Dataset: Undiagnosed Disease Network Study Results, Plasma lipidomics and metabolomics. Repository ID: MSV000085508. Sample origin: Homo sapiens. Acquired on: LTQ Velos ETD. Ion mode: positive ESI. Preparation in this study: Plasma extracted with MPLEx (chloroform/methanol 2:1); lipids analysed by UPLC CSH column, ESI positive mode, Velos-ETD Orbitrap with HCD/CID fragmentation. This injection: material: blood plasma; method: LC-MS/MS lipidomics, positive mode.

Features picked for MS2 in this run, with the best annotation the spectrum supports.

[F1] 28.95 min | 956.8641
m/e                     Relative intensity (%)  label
599.5000                53
633.5849                2
655.6290                2
657.6444                9
659.6067                64
661.6110                10
921.8605                8
939.8370                100                     C61H111O6+ (loss of NH3)
Which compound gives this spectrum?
Ion formula C61H114NO6+; adduct and structure open. Class: Glycerolipids. (p = 1.00)

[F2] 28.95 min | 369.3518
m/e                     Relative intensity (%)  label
95.0855                 8                       C7H11+
109.1013                10                      C8H13+
121.1014                5                       C9H13+
123.1171                6                       C9H15+
133.1015                4                       C10H13+
135.1172                15                      C10H15+
147.1173                19                      C11H15+
149.1329                9                       C11H17+
161.1330                20                      C12H17+
163.1487                5                       C12H19+
175.1486                9                       C13H19+
189.1642                7                       C14H21+
201.1644                4                       C15H21+
203.1799                6                       C15H23+
215.1800                8                       C16H23+
233.2269                5                       C17H29+
243.2113                7                       C18H27+
257.2270                6                       C19H29+
259.2428                7                       C19H31+
273.2583                4                       C20H33+ (loss of C7H12)
287.2740                5                       C21H35+ (loss of C6H10)
369.3527                100                     precursor
What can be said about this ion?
Ion formula C27H45+; adduct and structure open. Class: Steroids and steroid derivatives. (p = 1.00)

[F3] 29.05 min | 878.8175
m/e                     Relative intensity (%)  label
95.0855                 4
109.1013                3
239.2377                2
255.2328                22                      C16H31O2+
265.2536                3
283.2640                100                     C18H35O2+
311.2953                24                      C20H39O2+
577.5207                18                      C37H69O4+
578.5239                2
579.5351                20                      C37H71O4+
605.5515                20                      C39H73O4+
878.8256                8                       precursor
What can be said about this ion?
Ion C55H108NO6+, likely [M+NH4]+ of C55H104O6; structure open. Class: Glycerolipids. (p = 0.99)

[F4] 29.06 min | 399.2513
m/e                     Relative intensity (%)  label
95.0855                 4
98.9842                 15
101.0961                17
109.1012                3
111.0443                3
125.0001                8                       C2H6O4P+
135.1169                3
143.0108                28                      C2H8O5P+
147.1173                5
148.1208                4
149.1324                3
161.1330                4
162.1365                3
199.0734                100                     C6H16O5P+
213.0547                3
243.0997                5                       C8H20O6P+
267.1226                3
296.2952                9
299.1626                16                      C12H28O6P+
309.2795                4
310.3109                3
353.3207                3
What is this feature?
Tentative: Tri(butoxyethyl)phosphate (C18H39O7P, [M+H]+), C(CC)COCCOP(=O)(OCCOCCCC)OCCOCCCC, or a close isomer. (Organic phosphoric acids and derivatives)

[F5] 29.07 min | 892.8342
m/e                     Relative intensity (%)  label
125.0355                20
127.8476                20
169.8064                18
191.1204                21
240.8814                19
283.2647                100                     C18H35O2+
297.2771                43
311.2941                42                      C20H39O2+
324.3646                18
424.0549                19
531.1351                21
579.5309                22
591.5312                77
593.5554                64
605.5506                78                      C39H73O4+
619.5656                36                      C40H75O4+
732.6404                24
748.5986                21
Best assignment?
Level 3: TG 53:1 | C56H106O6 | [M+NH4]+. Only the total of carbons and double bonds is known.

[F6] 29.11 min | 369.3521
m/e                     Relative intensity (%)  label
95.0855                 7                       C7H11+
109.1013                8                       C8H13+
121.1013                4                       C9H13+
123.1171                5                       C9H15+
135.1172                13                      C10H15+
147.1172                17                      C11H15+
149.1328                9                       C11H17+
161.1329                19                      C12H17+
163.1486                5                       C12H19+
175.1486                9                       C13H19+
189.1642                6                       C14H21+
203.1798                6                       C15H23+
215.1800                8                       C16H23+
229.1954                4                       C17H25+
233.2268                5                       C17H29+
243.2112                8                       C18H27+
257.2271                7                       C19H29+
259.2427                8                       C19H31+
273.2584                5                       C20H33+ (loss of C7H12)
287.2740                5                       C21H35+ (loss of C6H10)
327.0789                5
369.3525                100                     precursor
Which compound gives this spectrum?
Ion formula C27H45+; adduct and structure open. Class: Steroids and steroid derivatives. (p = 1.00)

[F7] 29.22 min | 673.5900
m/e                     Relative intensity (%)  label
95.0856                 3
109.1014                4                       C8H13+
121.1015                2
123.1171                3
135.1173                6                       C10H15+
147.1174                9                       C11H15+
149.1329                5                       C11H17+
161.1330                9                       C12H17+
175.1488                5                       C13H19+
189.1646                2
203.1801                2
215.1800                3
243.2116                3
257.2273                2
259.2427                2
305.2462                100                     C18H34NaO2+
306.2495                12
369.3529                27                      C27H45+
370.3559                6
673.5909                62                      precursor
Which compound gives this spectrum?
Ion C45H78NaO2+, likely [M+Na]+ of C45H78O2; structure open. Class: Steroids and steroid derivatives. (p = 0.97)

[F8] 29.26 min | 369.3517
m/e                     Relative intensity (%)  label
95.0856                 4                       C7H11+
109.1014                6                       C8H13+
121.1015                3                       C9H13+
123.1172                3                       C9H15+
135.1173                10                      C10H15+
147.1174                12                      C11H15+
149.1330                6                       C11H17+
161.1331                13                      C12H17+
163.1487                3                       C12H19+
175.1488                7                       C13H19+
189.1644                4                       C14H21+
203.1802                4                       C15H23+
215.1803                5                       C16H23+
219.2116                3                       C16H27+
229.1958                3                       C17H25+
233.2272                4                       C17H29+
243.2116                6                       C18H27+
257.2274                5                       C19H29+
259.2430                5                       C19H31+
273.2585                4                       C20H33+ (loss of C7H12)
287.2745                4                       C21H35+ (loss of C6H10)
369.3529                100                     precursor
Best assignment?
Ion formula C27H45+; adduct and structure open. Class: Steroids and steroid derivatives. (p = 1.00)

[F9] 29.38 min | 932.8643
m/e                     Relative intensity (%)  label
90.9332                 6
95.0856                 25                      C7H11+
97.1013                 14                      C7H13+
109.1014                12                      C8H13+
111.1171                7                       C8H15+
135.1165                8                       C10H15+
265.2535                20                      C18H33O+
270.1366                6
293.2885                7
474.9940                6
529.6702                5
559.6240                6
577.5171                34
603.5351                18                      C39H71O4+
605.5505                48                      C39H73O4+
631.5687                36                      C41H75O4+
633.5832                100                     C41H77O4+
637.3098                6
659.5992                35                      C43H79O4+
729.9660                5
744.5047                6
897.2209                6
Identity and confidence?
triacylglycerol; TG 56:2; C59H110O6; [M+NH4]+. Sum composition; the individual chains are not resolved.

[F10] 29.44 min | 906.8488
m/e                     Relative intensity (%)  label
95.0852                 12                      C7H11+
97.1011                 13                      C7H13+
102.9843                5
107.8586                4
109.1015                10                      C8H13+
123.1170                7                       C9H15+
135.1167                7                       C10H15+
160.9368                4
171.1582                5
178.2156                4
265.2531                8                       C18H33O+
267.2696                8                       C18H35O+
283.2639                28                      C18H35O2+
311.2962                23                      C20H39O2+
402.7715                5
577.5201                39                      C37H69O4+
605.5526                100                     C39H73O4+
607.5683                68                      C39H75O4+
633.5831                35                      C41H77O4+
733.7157                4
Which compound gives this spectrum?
Lipid: TG 54:1 (C57H108O6, [M+NH4]+). Sum composition; the individual chains are not resolved.

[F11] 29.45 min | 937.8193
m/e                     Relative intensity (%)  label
95.0855                 1                       C7H11+
265.2534                2                       C18H33O+
577.5211                1                       C37H69O4+
599.5031                2
603.5366                7                       C39H71O4+
604.5402                2
605.5525                3                       C39H73O4+
606.5568                1
625.5185                9                       C39H70NaO4+
626.5231                3
627.5338                3
628.5387                1
631.5679                3                       C41H75O4+
633.5836                14                      C41H77O4+
634.5881                5
653.5499                4                       C41H74NaO4+
654.5508                1
655.5657                15
656.5698                6
659.5992                1                       C43H79O4+
681.5822                2                       C43H78NaO4+
937.8224                100                     precursor
Best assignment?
Ion C59H110NaO6+, likely [M+Na]+ of C59H110O6; structure open. Class: Glycerolipids. (p = 0.93)

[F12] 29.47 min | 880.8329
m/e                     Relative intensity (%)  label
95.0855                 13                      C7H11+
96.0616                 3
97.1011                 7                       C7H13+
109.1013                9                       C8H13+
123.1172                7                       C9H15+
151.1477                3
239.2377                6                       C16H31O+
267.2701                8
283.2624                7                       C18H35O2+
329.1423                3
341.3068                4
399.4894                3
419.3287                3
430.0685                3
438.7185                3
487.9464                3
488.0585                3
551.5057                17                      C35H67O4+
579.5350                100                     C37H71O4+
599.4969                3
607.5675                76                      C39H75O4+
750.5201                2
Identity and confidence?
triacylglycerol; TG 52:0; C55H106O6; [M+NH4]+. Only the total of carbons and double bonds is known.
